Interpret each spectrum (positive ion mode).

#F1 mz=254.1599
87.045=411 "C4H7O2+ (loss of C6H17NO4)", 88.040=209, 89.060=201 "C4H9O2+ (loss of C6H15NO4)", 103.039=315 "C4H7O3+ (loss of C6H17NO3)", 113.964=171, 162.094=109, 163.096=744 "C7H15O4+ (loss of C3H9NO2)", 165.089=164, 187.008=184, 191.094=291, 208.097=129, 209.102=999 "C8H17O6+ (loss of C2H7N)", 215.002=106, 230.995=286
Result: Ion formula C10H24NO6+; adduct and structure open. Retention time: 0.7 min.

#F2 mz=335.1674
81.034=42 "C5H5O+", 81.071=12 "C6H9+", 85.029=85 "C4H5O2+", 97.030=21, 99.045=55, 103.039=111 "C4H7O3+", 109.030=57, 127.039=183 "C6H7O3+", 137.061=13 "C8H9O2+ (loss of C5H19NaO6)", 145.053=12, 155.935=12, 167.071=12 "C9H11O3+ (loss of C4H17NaO5)", 291.080=45, 335.167=999 "C13H28NaO8+ (precursor)"
Result: Ion C13H28NaO8+, likely [M+Na]+ of C13H28O8; structure open. Likely class: Glycerolipids. Another ion of the same compound would help confirm this. Retention time: 1.2 min.

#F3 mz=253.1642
87.045=35, 88.040=22, 89.060=726 "C4H9O2+ (loss of C7H16O4)", 90.063=41, 103.076=999 "C5H11O2+ (loss of C6H14O4)", 104.079=65, 109.065=23, 133.086=335, 134.089=30, 147.101=168 "C7H15O3+ (loss of C4H10O3)", 177.112=44 "C8H17O4+ (loss of C3H8O2)", 209.138=24, 235.096=28, 253.164=98 "C11H25O6+ (precursor)"
Result: Ion formula C11H25O6+; adduct and structure open. Likely class: Organooxygen compounds. Retention time: 1.8 min.

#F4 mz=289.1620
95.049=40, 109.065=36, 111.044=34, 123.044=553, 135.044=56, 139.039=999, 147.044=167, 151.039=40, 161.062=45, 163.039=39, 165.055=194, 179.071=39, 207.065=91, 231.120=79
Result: No confident match or formula. Retention time: 1.9 min.

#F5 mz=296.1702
87.045=61 "C4H7O2+", 88.040=571 "C3H6NO2+", 89.060=736 "C4H9O2+", 90.063=30, 103.039=104 "C4H7O3+ (loss of C8H19NO4)", 103.076=999 "C5H11O2+ (loss of C7H15NO5)", 104.079=50, 131.070=36, 133.086=444, 147.102=259 "C7H15O3+ (loss of C5H11NO4)", 177.112=102 "C8H17O4+ (loss of C4H9NO3)", 209.138=32, 253.164=383 "C11H25O6+ (loss of HNCO)", 254.168=58
Result: Ion formula C12H26NO7+; adduct and structure open. Retention time: 2.0 min.

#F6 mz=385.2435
87.045=102 "C4H7O2+", 88.040=45, 89.060=903 "C4H9O2+", 90.063=53, 103.076=999 "C5H11O2+", 104.079=83, 133.086=475, 134.089=47, 147.102=260 "C7H15O3+", 148.105=31, 177.112=96 "C8H17O4+", 231.054=23, 341.216=25
Result: Ion formula C17H37O9+; adduct and structure open. Likely class: Organooxygen compounds. Retention time: 2.3 min.

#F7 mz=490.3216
87.045=67 "C4H7O2+", 88.040=63, 89.060=842 "C4H9O2+", 90.063=49, 103.076=999 "C5H11O2+", 104.079=84, 133.086=597, 134.089=51, 147.102=391 "C7H15O3+", 148.105=41, 177.112=186 "C8H17O4+", 429.269=112 "C19H41O10+ (loss of C2H7NO)", 430.273=66, 473.295=101 "C21H45O11+ (loss of NH3)"
Result: Ion formula C21H48NO11+; adduct and structure open. Likely class: Organooxygen compounds. Retention time: 2.5 min.

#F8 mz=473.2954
87.045=95 "C4H7O2+", 88.040=89, 89.060=879 "C4H9O2+", 90.063=53, 103.076=999 "C5H11O2+", 104.079=75, 117.091=32, 133.086=534, 134.089=56, 147.102=308 "C7H15O3+", 148.105=35, 177.112=135 "C8H17O4+", 311.147=46, 429.270=27
Result: Ion formula C21H45O11+; adduct and structure open. Likely class: Organooxygen compounds. Retention time: 2.5 min.

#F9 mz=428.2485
89.060=253 "C4H9O2+", 103.076=128 "C5H11O2+", 111.044=117 "C6H7O2+", 123.117=131 "C9H15+", 133.086=163, 155.070=383 "C8H11O3+", 173.081=999 "C8H13O4+", 202.107=181 "C9H16NO4+", 216.123=183 "C10H18NO4+", 217.107=144 "C10H17O5+", 230.139=159 "C11H20NO4+ (loss of C7H18O6)", 261.133=146, 283.175=99 "C12H27O7+ (loss of C6H11NO3)", 393.212=165 "C18H33O9+ (loss of H2O + NH3)"
Result: Ion C18H38NO10+, likely [M+NH4]+ of C18H34O10; structure open. Retention time: 2.6 min.
Possible structures for C18H34O10 [M+NH4]+ (probability): O=C(O)CCCCC(=O)OCCOCCOCCOCCOCCOCCO: 47%; bis[2-[2-(2-hydroxyethoxy)ethoxy]ethyl] hexanedioate, O=C(CCCCC(=O)OCCOCCOCCO)OCCOCCOCCO: 3%; something else: 50%

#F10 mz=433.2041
89.060=32 "C4H9O2+", 95.050=22 "C6H7O+", 99.044=34 "C5H7O2+", 107.049=29 "C7H7O+", 109.065=21 "C7H9O+", 133.086=22, 137.060=22 "C8H9O2+", 151.039=24 "C8H7O3+", 167.070=149 "C9H11O3+", 181.050=161 "C9H9O4+", 233.081=78 "C13H13O4+", 305.158=24 "C12H26NaO7+ (loss of C6H8O3)", 417.154=59, 433.204=999 "C18H34NaO10+ (precursor)"
Result: Ion C18H34NaO10+, likely [M+Na]+ of C18H34O10; structure open. Another ion of the same compound would help confirm this. Retention time: 2.6 min.

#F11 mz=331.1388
83.050=288 "C5H7O+", 101.060=895 "C5H9O2+", 111.044=978 "C6H7O2+", 129.055=749 "C6H9O3+", 137.060=771 "C8H9O2+ (loss of C7H14O6)", 147.065=318 "C6H11O4+ (loss of C9H12O4)", 151.075=216 "C9H11O2+ (loss of C6H12O6)", 163.075=999 "C10H11O2+ (loss of C5H12O6)", 167.070=185 "C9H11O3+ (loss of C6H12O5)", 185.081=246 "C9H13O4+ (loss of C6H10O4)", 189.091=327 "C12H13O2+ (loss of C3H10O6)", 203.091=218 "C9H15O5+ (loss of C6H8O3)", 209.117=178 "C12H17O3+ (loss of C3H6O5)", 331.143=369 "C15H23O8+ (precursor)"
Result: Ion C15H23O8+, likely [M+H]+ of C15H22O8; structure open. Retention time: 2.6 min.

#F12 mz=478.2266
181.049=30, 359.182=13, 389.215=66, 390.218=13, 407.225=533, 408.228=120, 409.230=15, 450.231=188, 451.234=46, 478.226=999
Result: Unknown. Retention time: 2.6 min.

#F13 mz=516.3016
89.060=562 "C4H9O2+", 103.076=254 "C5H11O2+", 111.044=144 "C6H7O2+", 116.034=237, 133.086=360, 147.102=102 "C7H15O3+", 155.070=479 "C8H11O3+", 173.081=999 "C8H13O4+", 174.084=110, 177.112=105 "C8H17O4+", 217.107=202 "C10H17O5+", 261.133=197 "C12H21O6+", 305.160=114, 481.264=111 "C22H41O11+ (loss of H2O + NH3)"
Result: Ion formula C22H46NO12+; adduct and structure open. Retention time: 2.8 min.

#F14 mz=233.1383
83.050=138 "C5H7O+ (loss of C6H14O4)", 87.081=44 "C5H11O+ (loss of C6H10O4)", 101.060=914 "C5H9O2+ (loss of C6H12O3)", 102.063=59, 105.091=56 "C5H13O2+ (loss of C6H8O3)", 111.044=999 "C6H7O2+ (loss of C5H14O3)", 112.048=77, 129.055=844 "C6H9O3+ (loss of C5H12O2)", 130.058=65, 147.065=363 "C6H11O4+ (loss of C5H10O)", 148.068=30, 197.117=40 "C11H17O3+ (loss of 2 H2O)", 215.128=353 "C11H19O4+ (loss of H2O)", 216.131=53
Result: Ion C11H21O5+, likely [M+H]+ of C11H20O5; structure open. Likely class: Hydroxy acids and derivatives. Retention time: 2.8 min.
Possible structures for C11H20O5 [M+H]+ (probability): neopentyl glycol adipate, CC(C)(CO)COC(=O)CCCCC(=O)O: 44%; 6-(3-hydroxypentoxy)-6-oxohexanoic acid, CCC(O)CCOC(=O)CCCCC(=O)O: 4%; something else: 52%

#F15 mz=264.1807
83.050=77 "C5H7O+ (loss of C7H19NO4)", 83.086=999 "C6H11+ (loss of C6H15NO5)", 84.089=77, 101.060=441 "C5H9O2+ (loss of C7H17NO3)", 101.096=219 "C6H13O+ (loss of C6H13NO4)", 111.044=639 "C6H7O2+ (loss of C6H19NO3)", 129.055=827 "C6H9O3+ (loss of C6H17NO2)", 141.091=136 "C8H13O2+ (loss of C4H13NO3)", 147.065=763 "C6H11O4+ (loss of C6H15NO)", 148.068=62, 211.133=458 "C12H19O3+ (loss of 2 H2O + NH3)", 212.136=76, 229.143=581 "C12H21O4+ (loss of H2O + NH3)", 230.146=107
Result: Ion C12H26NO5+, likely [M+NH4]+ of C12H22O5; structure open. Retention time: 3.0 min.

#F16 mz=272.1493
83.086=999 "C6H11+ (loss of C7H11NO5)", 84.089=75, 100.076=181 "C5H10NO+ (loss of C8H12O4)", 101.060=156 "C5H9O2+ (loss of C8H13NO3)", 101.097=164 "C6H13O+ (loss of C7H9NO4)", 111.044=390 "C6H7O2+ (loss of C7H15NO3)", 115.076=77 "C6H11O2+ (loss of C7H11NO3)", 128.071=513 "C6H10NO2+ (loss of C7H12O3)", 129.055=161 "C6H9O3+ (loss of C7H13NO2)", 144.102=112 "C7H14NO2+ (loss of C6H8O3)", 147.065=104 "C6H11O4+ (loss of C7H11NO)", 211.133=81 "C12H19O3+ (loss of CH3NO2)", 215.143=141, 272.149=212 "C13H22NO5+ (precursor)"
Result: Ion formula probably C13H22NO5+. Retention time: 3.2 min.

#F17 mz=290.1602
83.086=999 "C6H11+", 99.045=72 "C5H7O2+ (loss of C8H17NO4)", 100.076=99 "C5H10NO+ (loss of C8H14O5)", 101.060=187 "C5H9O2+ (loss of C8H15NO4)", 101.097=346 "C6H13O+ (loss of C7H11NO5)", 111.044=296 "C6H7O2+ (loss of C7H17NO4)", 128.071=363 "C6H10NO2+ (loss of C7H14O4)", 129.055=196 "C6H9O3+ (loss of C7H15NO3)", 144.102=90 "C7H14NO2+ (loss of C6H10O4)", 147.065=143 "C6H11O4+ (loss of C7H13NO2)", 147.117=79 "C11H15+ (loss of C2H9NO6)", 162.113=171 "C7H16NO3+ (loss of C6H8O3)", 211.133=92 "C12H19O3+ (loss of CH5NO3)", 272.149=226 "C13H22NO5+ (loss of H2O)"
Result: Ion C13H24NO6+, likely [M+H]+ of C13H23NO6; structure open. Retention time: 3.3 min.

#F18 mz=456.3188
81.071=117 "C6H9+", 89.060=404 "C4H9O2+", 93.070=118 "C7H9+", 95.086=95 "C7H11+", 97.065=89 "C6H9O+", 99.044=107 "C5H7O2+", 121.101=208 "C9H13+", 133.086=220, 139.112=438 "C9H15O+", 183.138=999 "C11H19O2+", 184.142=132, 201.148=158 "C11H21O3+", 245.175=146 "C13H25O4+", 421.280=248 "C21H41O8+ (loss of H2O + NH3)"
Result: Ion C21H46NO9+, likely [M+NH4]+ of C21H42O9; structure open. Retention time: 3.5 min.
Possible structures for C21H42O9 [M+NH4]+ (probability): O=C(CCCCCCCCO)OCCOCCOCCOCCOCCOCCO (in silico): 7%; O=C(O)CCCCCCCCOCCOCCOCCOCCOCCOCCO (in silico): 3%; something else: 90%

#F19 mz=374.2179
83.086=222 "C6H11+", 100.076=318 "C5H10NO+", 101.060=79 "C5H9O2+", 111.044=346 "C6H7O2+", 111.081=68 "C7H11O+", 125.096=90, 128.071=999 "C6H10NO2+", 129.055=129 "C6H9O3+", 129.074=72, 147.065=84 "C6H11O4+", 211.133=84 "C12H19O3+ (loss of C6H13NO4)", 229.143=65 "C12H21O4+ (loss of C6H11NO3)", 246.170=65 "C12H24NO4+ (loss of C6H8O3)", 356.207=142 "C18H30NO6+ (loss of H2O)"
Result: C18H32NO7+ fits the precursor and fragments; [M+H]+ of C18H31NO7. Structure not assigned. Retention time: 3.6 min.

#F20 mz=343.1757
83.050=65 "C5H7O+", 101.060=231 "C5H9O2+", 111.044=367 "C6H7O2+", 112.048=27, 129.055=279 "C6H9O3+", 130.058=22, 147.065=140 "C6H11O4+ (loss of C11H16O3)", 197.117=28, 205.122=20, 215.128=999 "C11H19O4+ (loss of C6H8O3)", 216.131=155, 223.133=27, 309.205=22
Result: Ion formula C17H27O7+; adduct and structure open. Retention time: 3.7 min.

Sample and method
Listed for the study as a whole: Homo sapiens, environmental samples
Mass spectrometer: Orbitrap (Q-Exactive)
Preparation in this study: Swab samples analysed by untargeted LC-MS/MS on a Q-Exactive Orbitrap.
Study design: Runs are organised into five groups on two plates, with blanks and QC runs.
Material: swab
